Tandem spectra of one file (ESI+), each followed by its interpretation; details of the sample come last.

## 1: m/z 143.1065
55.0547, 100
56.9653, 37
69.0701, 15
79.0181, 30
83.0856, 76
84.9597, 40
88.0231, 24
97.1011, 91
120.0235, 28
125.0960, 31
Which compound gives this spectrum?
Likely formula C8H14O2 ([M+H]+, ion C8H15O2+). Elutes at 3.2 min.
Annotated peaks: 55.0547 C4H7+ (loss of C4H8O2) | 69.0701 C5H9+ (loss of C3H6O2) | 83.0856 C6H11+ (loss of C2H4O2) | 97.1011 C7H13+ (loss of CH2O2) | 125.0960 C8H13O+ (loss of H2O)
Chance of each structure for C8H14O2 [M+H]+: 0.22 CCCC1CCCC(=O)O1 | 0.08 gamma-Octanolactone, CCCCC1CCC(=O)O1 | 0.03 4,7-dimethyloxepan-2-one, CC1CCC(C)OC(=O)C1 | 0.67 other

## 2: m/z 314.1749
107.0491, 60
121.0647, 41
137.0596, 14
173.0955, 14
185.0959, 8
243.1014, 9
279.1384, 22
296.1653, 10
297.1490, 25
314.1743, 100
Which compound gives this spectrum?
Ion formula C19H24NO3+; adduct and structure open. Elutes at 3.2 min.
Annotated peaks: 107.0491 C7H7O+ | 121.0647 C8H9O+ (loss of C11H15NO2) | 137.0596 C8H9O2+ (loss of C11H15NO) | 173.0955 C12H13O+ (loss of C7H11NO2) | 185.0959 C13H13O+ (loss of C6H11NO2) | 243.1014 C15H15O3+ (loss of C4H9N) | 279.1384 C19H19O2+ (loss of H2O + NH3) | 296.1653 C19H22NO2+ (loss of H2O) | 297.1490 C19H21O3+ (loss of NH3) | 314.1743 C19H24NO3+ (precursor)

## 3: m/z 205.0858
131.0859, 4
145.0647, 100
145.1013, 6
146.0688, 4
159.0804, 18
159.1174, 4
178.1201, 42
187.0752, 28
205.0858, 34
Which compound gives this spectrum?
Ion formula C12H13O3+; adduct and structure open. Elutes at 3.2 min.
Annotated peaks: 145.0647 C10H9O+ (loss of C2H4O2) | 159.0804 C11H11O+ (loss of CH2O2) | 187.0752 C12H11O2+ (loss of H2O) | 205.0858 C12H13O3+ (precursor)
Chance of each structure for C12H12O3 [M+H]+: 0.04 3-(3-oxo-1,2-dihydroinden-5-yl)propanoic acid, O=C(O)CCc1ccc2c(c1)C(=O)CC2 | 0.04 2-(6-methyl-3-oxo-1,2-dihydroinden-1-yl)acetic acid, Cc1ccc2c(c1)C(CC(=O)O)CC2=O | 0.03 2-(5-methyl-3-oxo-1,2-dihydroinden-1-yl)acetic acid, Cc1ccc2c(c1)C(=O)CC2CC(=O)O | 0.89 other

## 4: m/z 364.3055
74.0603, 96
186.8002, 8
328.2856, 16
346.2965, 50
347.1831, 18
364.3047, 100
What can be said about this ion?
Ion formula C19H42NO5+; adduct and structure open. Elutes at 3.3 min.
Annotated peaks: 74.0603 C3H8NO+ | 364.3047 C19H42NO5+ (precursor)
Chance of each structure for C19H41NO5 [M+H]+: 0.18 6-(tridecylamino)hexane-1,2,3,4,5-pentol, CCCCCCCCCCCCCNCC(O)C(O)C(O)C(O)CO | 0.09 1-(methylamino)octadecane-2,3,4,5,6-pentol, CCCCCCCCCCCCC(O)C(O)C(O)C(O)C(O)CNC | 0.09 1-amino-11,15-dimethylheptadeca-2,4,5,13,14-pentol, CCC(C)C(O)C(O)CC(C)CCCCCC(O)C(O)CC(O)CN | 0.06 6-(11-methyldodecylamino)hexane-1,2,3,4,5-pentol, CC(C)CCCCCCCCCCNCC(O)C(O)C(O)C(O)CO | 0.58 other

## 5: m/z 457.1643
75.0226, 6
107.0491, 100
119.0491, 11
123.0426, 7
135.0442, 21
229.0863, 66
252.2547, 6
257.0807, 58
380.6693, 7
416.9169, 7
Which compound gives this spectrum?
Ion formula C28H25O6+; adduct and structure open. Elutes at 3.6 min.
Annotated peaks: 107.0491 C7H7O+ | 119.0491 C8H7O+ | 135.0442 C8H7O2+ | 229.0863 C14H13O3+ | 257.0807 C15H13O4+

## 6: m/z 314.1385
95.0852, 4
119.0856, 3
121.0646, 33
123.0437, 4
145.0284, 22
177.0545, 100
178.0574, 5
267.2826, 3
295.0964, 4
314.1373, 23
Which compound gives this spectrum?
Ion formula C18H20NO4+; adduct and structure open. Class: Phenols. Elutes at 3.7 min.
Annotated peaks: 121.0646 C8H9O+ (loss of C10H11NO3) | 145.0284 C9H5O2+ (loss of C9H15NO2) | 177.0545 C10H9O3+ (loss of C8H11NO) | 314.1373 C18H20NO4+ (precursor)

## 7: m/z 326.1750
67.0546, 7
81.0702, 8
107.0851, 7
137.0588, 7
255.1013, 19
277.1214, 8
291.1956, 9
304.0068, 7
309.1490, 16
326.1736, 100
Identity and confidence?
Ion formula C20H24NO3+; adduct and structure open. Elutes at 3.7 min.
Annotated peaks: 67.0546 C5H7+ | 81.0702 C6H9+ | 107.0851 C8H11+ | 137.0588 C8H9O2+ (loss of C12H15NO) | 255.1013 C16H15O3+ (loss of C4H9N) | 277.1214 C19H17O2+ (loss of CH7NO) | 309.1490 C20H21O3+ (loss of NH3) | 326.1736 C20H24NO3+ (precursor)

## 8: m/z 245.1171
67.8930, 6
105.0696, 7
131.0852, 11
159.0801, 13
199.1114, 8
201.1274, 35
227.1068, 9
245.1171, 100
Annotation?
Ion formula C15H17O3+; adduct and structure open. Elutes at 3.8 min.
Annotated peaks: 105.0696 C8H9+ (loss of C7H8O3) | 131.0852 C10H11+ (loss of C5H6O3) | 159.0801 C11H11O+ (loss of C4H6O2) | 199.1114 C14H15O+ (loss of CH2O2) | 201.1274 C14H17O+ (loss of CO2) | 227.1068 C15H15O2+ (loss of H2O) | 245.1171 C15H17O3+ (precursor)

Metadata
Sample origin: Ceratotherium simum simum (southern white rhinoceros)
MS platform: Q Exactive
Study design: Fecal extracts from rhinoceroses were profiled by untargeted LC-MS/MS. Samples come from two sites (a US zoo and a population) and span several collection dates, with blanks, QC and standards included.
Sample: material: feces; method: C18 reverse phase, positive ESI, Q Exactive; extract: methanol-water (1:1); sex: male; health: healthy
Project: SD Zoo - Rhino fecal samples 2019
